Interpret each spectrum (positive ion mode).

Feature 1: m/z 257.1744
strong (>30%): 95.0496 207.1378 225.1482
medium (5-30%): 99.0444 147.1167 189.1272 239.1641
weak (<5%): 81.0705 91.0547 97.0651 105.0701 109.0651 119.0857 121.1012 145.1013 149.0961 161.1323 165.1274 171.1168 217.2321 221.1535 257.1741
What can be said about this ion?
Likely formula C14H24O4 ([M+H]+, ion C14H25O4+). Retention time: 8.1 min.
Fragment ions: 257.1741: C14H25O4+ (precursor); 239.1641: C14H23O3+ loss of H2O; 225.1482: C13H21O3+ loss of CH4O; 221.1535: C14H21O2+ loss of 2 H2O; 207.1378: C13H19O2+ loss of CH6O2; 189.1272: C13H17O+ loss of CH8O3; 171.1168: C13H15+ loss of CH10O4; 161.1323: C12H17+ loss of C2H8O4; 147.1167: C11H15+; 109.0651: C7H9O+; 99.0444: C5H7O2+; 95.0496: C6H7O+

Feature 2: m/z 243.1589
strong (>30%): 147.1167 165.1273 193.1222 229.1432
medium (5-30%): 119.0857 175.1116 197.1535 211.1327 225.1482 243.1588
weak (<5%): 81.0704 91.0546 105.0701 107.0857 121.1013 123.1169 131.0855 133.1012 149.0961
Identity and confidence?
The ion is C13H23O4+. Retention time: 7.9 min.
Fragment ions: 243.1588: C13H23O4+ (precursor); 229.1432: C12H21O4+ loss of CH2; 225.1482: C13H21O3+ loss of H2O; 211.1327: C12H19O3+ loss of CH4O; 197.1535: C12H21O2+ loss of CH2O2; 193.1222: C12H17O2+ loss of CH6O2; 175.1116: C12H15O+ loss of CH8O3; 165.1273: C11H17O+ loss of C2H6O3; 147.1167: C11H15+ loss of C2H8O4; 123.1169: C9H15+; 119.0857: C9H11+; 105.0701: C8H9+

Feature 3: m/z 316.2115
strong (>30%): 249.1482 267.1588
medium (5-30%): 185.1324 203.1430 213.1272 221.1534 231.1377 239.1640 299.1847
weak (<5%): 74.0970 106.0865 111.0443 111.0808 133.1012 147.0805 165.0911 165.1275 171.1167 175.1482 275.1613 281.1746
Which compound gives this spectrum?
The ion is C16H30NO5+. Retention time: 8.3 min.
Fragment ions: 299.1847: C16H27O5+ loss of NH3; 267.1588: C15H23O4+ loss of CH7NO; 249.1482: C15H21O3+ loss of CH9NO2; 239.1640: C14H23O3+ loss of C2H7NO2; 231.1377: C15H19O2+ loss of CH11NO3; 221.1534: C14H21O2+ loss of C2H9NO3; 213.1272: C15H17O+; 203.1430: C14H19O+; 185.1324: C14H17+; 171.1167: C13H15+; 111.0443: C6H7O2+

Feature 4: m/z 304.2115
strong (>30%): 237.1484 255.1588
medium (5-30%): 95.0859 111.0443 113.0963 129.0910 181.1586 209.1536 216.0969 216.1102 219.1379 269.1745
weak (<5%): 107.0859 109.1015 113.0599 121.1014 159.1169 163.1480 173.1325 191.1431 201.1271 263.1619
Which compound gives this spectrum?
Likely formula C15H26O5 ([M+NH4]+, ion C15H30NO5+). Retention time: 8.4 min.
Fragment ions: 269.1745: C15H25O4+ loss of H2O + NH3; 255.1588: C14H23O4+ loss of CH7NO; 237.1484: C14H21O3+ loss of CH9NO2; 219.1379: C14H19O2+ loss of CH11NO3; 209.1536: C13H21O2+ loss of C2H9NO3; 181.1586: C12H21O+; 173.1325: C13H17+; 129.0910: C7H13O2+; 113.0963: C7H13O+; 113.0599: C6H9O2+; 111.0443: C6H7O2+; 95.0859: C7H11+

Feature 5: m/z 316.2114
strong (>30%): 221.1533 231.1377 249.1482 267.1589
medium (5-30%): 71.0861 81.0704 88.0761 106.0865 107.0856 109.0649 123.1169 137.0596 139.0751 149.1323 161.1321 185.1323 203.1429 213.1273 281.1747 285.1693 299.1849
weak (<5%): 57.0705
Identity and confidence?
The ion is C16H30NO5+. Retention time: 7.8 min.
Fragment ions: 299.1849: C16H27O5+ loss of NH3; 285.1693: C15H25O5+ loss of CH5N; 281.1747: C16H25O4+ loss of H2O + NH3; 267.1589: C15H23O4+ loss of CH7NO; 249.1482: C15H21O3+ loss of CH9NO2; 231.1377: C15H19O2+ loss of CH11NO3; 221.1533: C14H21O2+ loss of C2H9NO3; 213.1273: C15H17O+; 203.1429: C14H19O+; 185.1323: C14H17+; 161.1321: C12H17+; 149.1323: C11H17+; 139.0751: C8H11O2+; 137.0596: C8H9O2+; 123.1169: C9H15+; 109.0649: C7H9O+; 107.0856: C8H11+; 81.0704: C6H9+; 71.0861: C5H11+; 57.0705: C4H9+

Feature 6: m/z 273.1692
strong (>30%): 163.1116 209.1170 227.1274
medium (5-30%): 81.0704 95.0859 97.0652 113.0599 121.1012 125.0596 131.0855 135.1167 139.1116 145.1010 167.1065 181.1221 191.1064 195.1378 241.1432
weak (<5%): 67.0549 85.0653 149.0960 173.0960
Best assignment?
Likely formula C14H24O5 ([M+H]+, ion C14H25O5+). Retention time: 8.2 min.
Fragment ions: 241.1432: C13H21O4+ loss of CH4O; 227.1274: C12H19O4+ loss of C2H6O; 209.1170: C12H17O3+ loss of C2H8O2; 195.1378: C12H19O2+ loss of C2H6O3; 191.1064: C12H15O2+ loss of C2H10O3; 181.1221: C11H17O2+ loss of C3H8O3; 173.0960: C12H13O+; 167.1065: C10H15O2+; 163.1116: C11H15O+; 149.0960: C10H13O+; 145.1010: C11H13+; 139.1116: C9H15O+; 135.1167: C10H15+; 131.0855: C10H11+; 125.0596: C7H9O2+; 121.1012: C9H13+; 113.0599: C6H9O2+; 97.0652: C6H9O+; 95.0859: C7H11+; 85.0653: C5H9O+; 81.0704: C6H9+

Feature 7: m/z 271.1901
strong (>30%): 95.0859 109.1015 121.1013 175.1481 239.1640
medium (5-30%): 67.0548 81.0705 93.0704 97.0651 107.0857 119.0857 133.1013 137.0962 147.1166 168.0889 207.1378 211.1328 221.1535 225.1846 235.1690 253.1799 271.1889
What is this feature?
Likely formula C15H26O4 ([M+H]+, ion C15H27O4+). Retention time: 8.3 min.
Fragment ions: 271.1889: C15H27O4+ (precursor); 253.1799: C15H25O3+ loss of H2O; 239.1640: C14H23O3+ loss of CH4O; 235.1690: C15H23O2+ loss of 2 H2O; 225.1846: C14H25O2+ loss of CH2O2; 221.1535: C14H21O2+ loss of CH6O2; 211.1328: C12H19O3+ loss of C3H8O; 207.1378: C13H19O2+ loss of C2H8O2; 175.1481: C13H19+ loss of C2H8O4; 147.1166: C11H15+; 137.0962: C9H13O+; 133.1013: C10H13+; 121.1013: C9H13+; 119.0857: C9H11+; 109.1015: C8H13+; 107.0857: C8H11+; 97.0651: C6H9O+; 95.0859: C7H11+; 93.0704: C7H9+; 81.0705: C6H9+; 67.0548: C5H7+

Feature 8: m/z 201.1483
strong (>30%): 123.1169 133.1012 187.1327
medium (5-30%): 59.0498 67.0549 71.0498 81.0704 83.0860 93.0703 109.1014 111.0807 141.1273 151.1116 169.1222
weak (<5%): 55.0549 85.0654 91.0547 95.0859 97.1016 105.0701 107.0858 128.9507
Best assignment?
Likely formula C11H20O3 ([M+H]+, ion C11H21O3+). Retention time: 8.0 min.
Fragment ions: 187.1327: C10H19O3+ loss of CH2; 169.1222: C10H17O2+ loss of CH4O; 151.1116: C10H15O+ loss of CH6O2; 141.1273: C9H17O+ loss of C2H4O2; 133.1012: C10H13+ loss of CH8O3; 123.1169: C9H15+ loss of C2H6O3; 111.0807: C7H11O+ loss of C4H10O2; 109.1014: C8H13+ loss of C3H8O3; 107.0858: C8H11+ loss of C3H10O3; 97.1016: C7H13+; 93.0703: C7H9+; 83.0860: C6H11+; 81.0704: C6H9+; 71.0498: C4H7O+; 67.0549: C5H7+; 59.0498: C3H7O+
Structure candidates for C11H20O3 [M+H]+, most likely first: Methyl 9-oxodecanoate, COC(=O)CCCCCCCC(C)=O, p=43%; methyl (2S,4S,6R)-2,4,6-trimethyl-7-oxoheptanoate, COC(=O)C(C)CC(C)CC(C)C=O, p=5%; not listed, p=52%

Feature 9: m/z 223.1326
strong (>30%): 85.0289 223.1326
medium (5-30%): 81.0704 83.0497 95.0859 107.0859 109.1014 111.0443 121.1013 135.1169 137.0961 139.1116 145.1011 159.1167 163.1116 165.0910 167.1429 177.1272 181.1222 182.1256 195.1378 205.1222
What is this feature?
The ion is C13H19O3+. Retention time: 7.7 min.
Fragment ions: 223.1326: C13H19O3+ (precursor); 205.1222: C13H17O2+ loss of H2O; 195.1378: C12H19O2+ loss of CO; 181.1222: C11H17O2+ loss of C2H2O; 177.1272: C12H17O+ loss of CH2O2; 167.1429: C11H19O+ loss of C2O2; 165.0910: C10H13O2+ loss of C3H6O; 163.1116: C11H15O+ loss of C2H4O2; 159.1167: C12H15+ loss of CH2O2 + H2O; 145.1011: C11H13+ loss of C2H6O3; 139.1116: C9H15O+ loss of C4H4O2; 137.0961: C9H13O+ loss of C4H6O2; 135.1169: C10H15+ loss of C3H4O3; 121.1013: C9H13+; 111.0443: C6H7O2+; 109.1014: C8H13+; 107.0859: C8H11+; 95.0859: C7H11+; 85.0289: C4H5O2+; 83.0497: C5H7O+; 81.0704: C6H9+

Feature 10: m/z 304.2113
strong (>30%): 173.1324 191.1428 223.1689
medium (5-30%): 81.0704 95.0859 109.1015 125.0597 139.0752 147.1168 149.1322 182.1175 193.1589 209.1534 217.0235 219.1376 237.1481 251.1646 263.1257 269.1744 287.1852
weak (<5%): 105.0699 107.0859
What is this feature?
Likely formula C15H26O5 ([M+NH4]+, ion C15H30NO5+). Retention time: 7.8 min.
Fragment ions: 287.1852: C15H27O5+ loss of NH3; 269.1744: C15H25O4+ loss of H2O + NH3; 251.1646: C15H23O3+ loss of 2 H2O + NH3; 237.1481: C14H21O3+ loss of CH9NO2; 223.1689: C14H23O2+ loss of CH7NO3; 219.1376: C14H19O2+ loss of CH11NO3; 209.1534: C13H21O2+ loss of C2H9NO3; 193.1589: C13H21O+; 191.1428: C13H19O+; 173.1324: C13H17+; 149.1322: C11H17+; 147.1168: C11H15+; 139.0752: C8H11O2+; 125.0597: C7H9O2+; 109.1015: C8H13+; 107.0859: C8H11+; 105.0699: C8H9+; 95.0859: C7H11+; 81.0704: C6H9+

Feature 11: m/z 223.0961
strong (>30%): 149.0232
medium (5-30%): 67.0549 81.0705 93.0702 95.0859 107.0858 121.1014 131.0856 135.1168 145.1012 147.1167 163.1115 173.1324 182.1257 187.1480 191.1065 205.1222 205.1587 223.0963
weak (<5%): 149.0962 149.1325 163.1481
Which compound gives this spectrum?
The ion is C12H15O4+. Retention time: 8.1 min.
Fragment ions: 223.0963: C12H15O4+ (precursor); 149.0962: C10H13O+ loss of C2H2O3; 149.0232: C8H5O3+ loss of C4H10O; 145.1012: C11H13+ loss of CH2O4; 135.1168: C10H15+ loss of C2O4; 131.0856: C10H11+ loss of C2H4O4; 121.1014: C9H13+; 107.0858: C8H11+; 95.0859: C7H11+; 93.0702: C7H9+; 81.0705: C6H9+; 67.0549: C5H7+

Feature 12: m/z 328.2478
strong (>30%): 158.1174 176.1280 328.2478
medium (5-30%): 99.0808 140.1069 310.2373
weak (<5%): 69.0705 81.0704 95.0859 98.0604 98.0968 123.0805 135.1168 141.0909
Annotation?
[M+H]+ of C18H33NO4; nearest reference CC(C)CC1NC(=O)CCCCCCCC(C)OC(=O)CC1O, or a close isomer. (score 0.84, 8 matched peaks). Retention time: 8.4 min.
Fragment ions: 328.2478: C18H34NO4+ (precursor); 310.2373: C18H32NO3+ loss of H2O; 176.1280: C8H18NO3+; 158.1174: C8H16NO2+; 140.1069: C8H14NO+; 135.1168: C10H15+; 123.0805: C8H11O+

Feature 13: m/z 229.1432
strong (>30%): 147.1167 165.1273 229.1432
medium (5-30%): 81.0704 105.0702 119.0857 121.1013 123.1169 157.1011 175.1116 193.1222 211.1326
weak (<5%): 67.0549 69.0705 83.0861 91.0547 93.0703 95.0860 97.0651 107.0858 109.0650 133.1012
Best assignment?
Tentative: FA 12:2;O2 (C12H20O4, [M+H]+). Retention time: 8.4 min.
Fragment ions: 229.1432: C12H21O4+ (precursor); 193.1222: C12H17O2+ loss of 2 H2O; 175.1116: C12H15O+ loss of 3 H2O; 165.1273: C11H17O+ loss of CH2O2 + H2O; 157.1011: C12H13+ loss of H8O4; 147.1167: C11H15+ loss of CH6O4; 133.1012: C10H13+ loss of C2H8O4; 123.1169: C9H15+; 121.1013: C9H13+; 119.0857: C9H11+; 109.0650: C7H9O+; 107.0858: C8H11+; 105.0702: C8H9+; 97.0651: C6H9O+; 95.0860: C7H11+; 93.0703: C7H9+; 91.0547: C7H7+; 83.0861: C6H11+; 81.0704: C6H9+; 69.0705: C5H9+; 67.0549: C5H7+

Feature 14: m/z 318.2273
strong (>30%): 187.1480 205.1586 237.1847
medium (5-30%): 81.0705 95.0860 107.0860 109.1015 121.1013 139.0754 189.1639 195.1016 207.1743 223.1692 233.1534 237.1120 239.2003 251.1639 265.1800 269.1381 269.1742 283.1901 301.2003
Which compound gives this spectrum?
Likely formula C16H28O5 ([M+NH4]+, ion C16H32NO5+). Retention time: 8.5 min.
Fragment ions: 301.2003: C16H29O5+ loss of NH3; 283.1901: C16H27O4+ loss of H2O + NH3; 269.1742: C15H25O4+ loss of CH7NO; 265.1800: C16H25O3+ loss of 2 H2O + NH3; 251.1639: C15H23O3+ loss of CH9NO2; 239.2003: C15H27O2+ loss of CH5NO3; 237.1847: C15H25O2+ loss of CH7NO3; 233.1534: C15H21O2+ loss of CH11NO3; 223.1692: C14H23O2+ loss of C2H9NO3; 207.1743: C14H23O+; 205.1586: C14H21O+; 189.1639: C14H21+; 187.1480: C14H19+; 139.0754: C8H11O2+; 121.1013: C9H13+; 109.1015: C8H13+; 107.0860: C8H11+; 95.0860: C7H11+; 81.0705: C6H9+

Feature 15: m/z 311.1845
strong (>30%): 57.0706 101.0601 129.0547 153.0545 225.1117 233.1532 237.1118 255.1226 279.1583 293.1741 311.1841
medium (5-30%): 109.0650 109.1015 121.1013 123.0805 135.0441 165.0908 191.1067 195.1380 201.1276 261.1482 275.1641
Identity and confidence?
The ion is C17H27O5+. Retention time: 8.4 min.
Fragment ions: 311.1841: C17H27O5+ (precursor); 293.1741: C17H25O4+ loss of H2O; 275.1641: C17H23O3+ loss of 2 H2O; 261.1482: C16H21O3+ loss of CH6O2; 255.1226: C13H19O5+ loss of C4H8; 237.1118: C13H17O4+ loss of C4H10O; 233.1532: C15H21O2+ loss of C2H6O3; 225.1117: C12H17O4+ loss of C5H10O; 201.1276: C14H17O+; 195.1380: C12H19O2+; 191.1067: C12H15O2+; 165.0908: C10H13O2+; 153.0545: C8H9O3+; 135.0441: C8H7O2+; 129.0547: C6H9O3+; 123.0805: C8H11O+; 121.1013: C9H13+; 109.1015: C8H13+; 109.0650: C7H9O+; 101.0601: C5H9O2+; 57.0706: C4H9+

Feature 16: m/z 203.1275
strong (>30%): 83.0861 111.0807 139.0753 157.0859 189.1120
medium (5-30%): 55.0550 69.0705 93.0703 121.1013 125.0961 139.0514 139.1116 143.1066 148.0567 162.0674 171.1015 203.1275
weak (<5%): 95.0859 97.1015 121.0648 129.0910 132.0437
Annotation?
Likely formula C10H18O4 ([M+H]+, ion C10H19O4+). Retention time: 7.8 min.
Fragment ions: 203.1275: C10H19O4+ (precursor); 189.1120: C9H17O4+ loss of CH2; 171.1015: C9H15O3+ loss of CH4O; 157.0859: C8H13O3+ loss of C2H6O; 143.1066: C8H15O2+ loss of C2H4O2; 139.1116: C9H15O+ loss of CH2O2 + H2O; 139.0753: C8H11O2+ loss of C2H8O2; 129.0910: C7H13O2+ loss of C3H6O2; 125.0961: C8H13O+ loss of C2H6O3; 121.1013: C9H13+ loss of CH6O4; 111.0807: C7H11O+ loss of C3H8O3; 97.1015: C7H13+; 95.0859: C7H11+; 93.0703: C7H9+; 83.0861: C6H11+; 69.0705: C5H9+; 55.0550: C4H7+
Structure candidates for C10H18O4 [M+H]+, most likely first: 8-ethoxy-8-oxooctanoic acid, CCOC(=O)CCCCCCC(=O)O, p=18%; Dimethyl suberate, COC(=O)CCCCCCC(=O)OC, p=13%; Sebacic acid, O=C(O)CCCCCCCCC(=O)O, p=9%; COC(=O)CCCCCCCC(=O)O, p=8%; not listed, p=52%

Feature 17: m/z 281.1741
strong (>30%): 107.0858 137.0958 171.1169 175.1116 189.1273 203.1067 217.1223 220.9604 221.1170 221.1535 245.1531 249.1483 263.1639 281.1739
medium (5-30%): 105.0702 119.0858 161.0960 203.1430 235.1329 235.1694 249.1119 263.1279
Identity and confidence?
The ion is C16H25O4+. Retention time: 8.1 min.
Fragment ions: 281.1739: C16H25O4+ (precursor); 263.1639: C16H23O3+ loss of H2O; 249.1483: C15H21O3+ loss of CH4O; 245.1531: C16H21O2+ loss of 2 H2O; 235.1694: C15H23O2+ loss of CH2O2; 235.1329: C14H19O3+ loss of C2H6O; 221.1535: C14H21O2+ loss of C2H4O2; 221.1170: C13H17O3+ loss of C3H8O; 217.1223: C14H17O2+ loss of C2H8O2; 203.1430: C14H19O+ loss of C2H6O3; 203.1067: C13H15O2+ loss of C3H10O2; 189.1273: C13H17O+ loss of C3H8O3; 175.1116: C12H15O+; 171.1169: C13H15+; 161.0960: C11H13O+; 137.0958: C9H13O+; 119.0858: C9H11+; 107.0858: C8H11+; 105.0702: C8H9+

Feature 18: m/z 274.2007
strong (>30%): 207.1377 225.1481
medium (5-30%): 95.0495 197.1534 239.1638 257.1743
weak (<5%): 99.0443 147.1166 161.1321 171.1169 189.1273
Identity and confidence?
The ion is C14H28NO4+. Retention time: 8.1 min.
Fragment ions: 257.1743: C14H25O4+ loss of NH3; 239.1638: C14H23O3+ loss of H2O + NH3; 225.1481: C13H21O3+ loss of CH7NO; 207.1377: C13H19O2+ loss of CH9NO2; 197.1534: C12H21O2+ loss of C2H7NO2; 95.0495: C6H7O+

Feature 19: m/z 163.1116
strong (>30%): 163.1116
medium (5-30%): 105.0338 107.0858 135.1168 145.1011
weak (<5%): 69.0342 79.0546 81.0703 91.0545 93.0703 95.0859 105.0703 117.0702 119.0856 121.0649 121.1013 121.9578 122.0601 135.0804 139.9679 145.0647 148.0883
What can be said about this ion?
The ion is C11H15O+. Retention time: 7.7 min.
Fragment ions: 163.1116: C11H15O+ (precursor); 148.0883: C10H12O+•; 145.1011: C11H13+ loss of H2O; 135.1168: C10H15+ loss of CO; 135.0804: C9H11O+ loss of C2H4; 121.1013: C9H13+ loss of C2H2O; 121.0649: C8H9O+ loss of C3H6; 119.0856: C9H11+ loss of C2H4O; 117.0702: C9H9+ loss of C2H6O; 107.0858: C8H11+ loss of C3H4O; 105.0703: C8H9+ loss of C3H6O; 105.0338: C7H5O+ loss of C4H10; 95.0859: C7H11+ loss of C4H4O; 93.0703: C7H9+ loss of C4H6O; 91.0545: C7H7+ loss of C4H8O; 81.0703: C6H9+ loss of C5H6O; 79.0546: C6H7+ loss of C5H8O; 69.0342: C4H5O+ loss of C7H10

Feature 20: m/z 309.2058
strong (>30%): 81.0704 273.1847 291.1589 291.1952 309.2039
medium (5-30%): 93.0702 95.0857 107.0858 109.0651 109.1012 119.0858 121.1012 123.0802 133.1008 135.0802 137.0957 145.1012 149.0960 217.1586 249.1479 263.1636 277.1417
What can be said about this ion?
The ion is C18H29O4+. Retention time: 7.8 min.
Fragment ions: 309.2039: C18H29O4+ (precursor); 291.1952: C18H27O3+ loss of H2O; 273.1847: C18H25O2+ loss of 2 H2O; 263.1636: C16H23O3+ loss of C2H6O; 217.1586: C15H21O+ loss of C3H8O3; 149.0960: C10H13O+; 145.1012: C11H13+; 137.0957: C9H13O+; 135.0802: C9H11O+; 133.1008: C10H13+; 123.0802: C8H11O+; 121.1012: C9H13+; 119.0858: C9H11+; 109.1012: C8H13+; 109.0651: C7H9O+; 107.0858: C8H11+; 95.0857: C7H11+; 93.0702: C7H9+; 81.0704: C6H9+

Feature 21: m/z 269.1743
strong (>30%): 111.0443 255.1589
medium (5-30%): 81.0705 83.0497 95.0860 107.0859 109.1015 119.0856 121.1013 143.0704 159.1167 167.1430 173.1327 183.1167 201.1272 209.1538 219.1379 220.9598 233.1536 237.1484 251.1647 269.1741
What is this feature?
The ion is C15H25O4+. Retention time: 8.2 min.
Fragment ions: 269.1741: C15H25O4+ (precursor); 255.1589: C14H23O4+ loss of CH2; 251.1647: C15H23O3+ loss of H2O; 237.1484: C14H21O3+ loss of CH4O; 233.1536: C15H21O2+ loss of 2 H2O; 219.1379: C14H19O2+ loss of CH6O2; 209.1538: C13H21O2+ loss of C2H4O2; 201.1272: C14H17O+ loss of CH8O3; 183.1167: C14H15+ loss of CH10O4; 173.1327: C13H17+ loss of C2H8O4; 167.1430: C11H19O+; 159.1167: C12H15+; 143.0704: C7H11O3+; 121.1013: C9H13+; 119.0856: C9H11+; 111.0443: C6H7O2+; 109.1015: C8H13+; 107.0859: C8H11+; 95.0860: C7H11+; 83.0497: C5H7O+; 81.0705: C6H9+

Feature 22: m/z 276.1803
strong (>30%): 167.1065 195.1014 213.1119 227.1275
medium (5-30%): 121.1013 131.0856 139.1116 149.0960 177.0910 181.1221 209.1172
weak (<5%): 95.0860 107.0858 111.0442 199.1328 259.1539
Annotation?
The ion is C13H26NO5+. Retention time: 7.7 min.
Fragment ions: 227.1275: C12H19O4+ loss of CH7NO; 213.1119: C11H17O4+ loss of C2H9NO; 209.1172: C12H17O3+ loss of CH9NO2; 195.1014: C11H15O3+ loss of C2H11NO2; 181.1221: C11H17O2+ loss of C2H9NO3; 177.0910: C11H13O2+ loss of C2H13NO3; 167.1065: C10H15O2+; 149.0960: C10H13O+; 139.1116: C9H15O+; 131.0856: C10H11+; 121.1013: C9H13+; 107.0858: C8H11+; 95.0860: C7H11+

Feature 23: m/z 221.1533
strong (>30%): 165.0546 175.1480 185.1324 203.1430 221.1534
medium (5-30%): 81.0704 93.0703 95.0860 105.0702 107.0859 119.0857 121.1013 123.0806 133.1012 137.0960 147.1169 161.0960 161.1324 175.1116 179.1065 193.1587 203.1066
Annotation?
The ion is C14H21O2+. Retention time: 7.8 min.
Fragment ions: 221.1534: C14H21O2+ (precursor); 203.1430: C14H19O+ loss of H2O; 193.1587: C13H21O+ loss of CO; 185.1324: C14H17+ loss of 2 H2O; 179.1065: C11H15O2+ loss of C3H6; 175.1480: C13H19+ loss of CH2O2; 175.1116: C12H15O+ loss of C2H6O; 161.1324: C12H17+ loss of C2H4O2; 161.0960: C11H13O+ loss of C3H8O; 147.1169: C11H15+ loss of C3H6O2; 137.0960: C9H13O+ loss of C5H8O; 133.1012: C10H13+ loss of C4H8O2; 123.0806: C8H11O+ loss of C6H10O; 121.1013: C9H13+; 119.0857: C9H11+; 107.0859: C8H11+; 105.0702: C8H9+; 95.0860: C7H11+; 93.0703: C7H9+; 81.0704: C6H9+

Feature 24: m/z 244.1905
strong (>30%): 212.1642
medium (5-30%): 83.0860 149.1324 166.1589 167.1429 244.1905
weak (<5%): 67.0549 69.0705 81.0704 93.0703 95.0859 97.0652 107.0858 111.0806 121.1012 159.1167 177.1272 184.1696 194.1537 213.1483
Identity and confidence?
Likely formula C13H25NO3 ([M+H]+, ion C13H26NO3+). Retention time: 7.8 min.
Fragment ions: 244.1905: C13H26NO3+ (precursor); 212.1642: C12H22NO2+ loss of CH4O; 184.1696: C11H22NO+ loss of C2H4O2; 167.1429: C11H19O+ loss of C2H7NO2; 166.1589: C11H20N+ loss of C2H6O3; 159.1167: C12H15+ loss of CH11NO3; 149.1324: C11H17+ loss of C2H9NO3; 83.0860: C6H11+; 81.0704: C6H9+

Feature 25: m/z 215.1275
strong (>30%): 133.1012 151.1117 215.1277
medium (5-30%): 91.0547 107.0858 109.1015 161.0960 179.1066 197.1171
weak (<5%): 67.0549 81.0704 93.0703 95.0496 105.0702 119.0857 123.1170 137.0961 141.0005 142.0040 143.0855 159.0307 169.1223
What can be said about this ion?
The ion is C11H19O4+. Retention time: 7.5 min.
Fragment ions: 215.1277: C11H19O4+ (precursor); 197.1171: C11H17O3+ loss of H2O; 179.1066: C11H15O2+ loss of 2 H2O; 161.0960: C11H13O+ loss of 3 H2O; 151.1117: C10H15O+ loss of CH2O2 + H2O; 143.0855: C11H11+ loss of H8O4; 133.1012: C10H13+ loss of CH6O4; 123.1170: C9H15+ loss of C2H4O4; 109.1015: C8H13+; 107.0858: C8H11+; 105.0702: C8H9+; 93.0703: C7H9+; 91.0547: C7H7+; 81.0704: C6H9+; 67.0549: C5H7+

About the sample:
Source given for the study: environmental samples
Study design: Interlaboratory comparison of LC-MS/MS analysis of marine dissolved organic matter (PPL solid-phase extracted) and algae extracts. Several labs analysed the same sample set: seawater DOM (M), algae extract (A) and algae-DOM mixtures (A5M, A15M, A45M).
Method: laboratory 8
Extract: PPL solid-phase extraction
Material: algae extract 45% in marine DOM
Study: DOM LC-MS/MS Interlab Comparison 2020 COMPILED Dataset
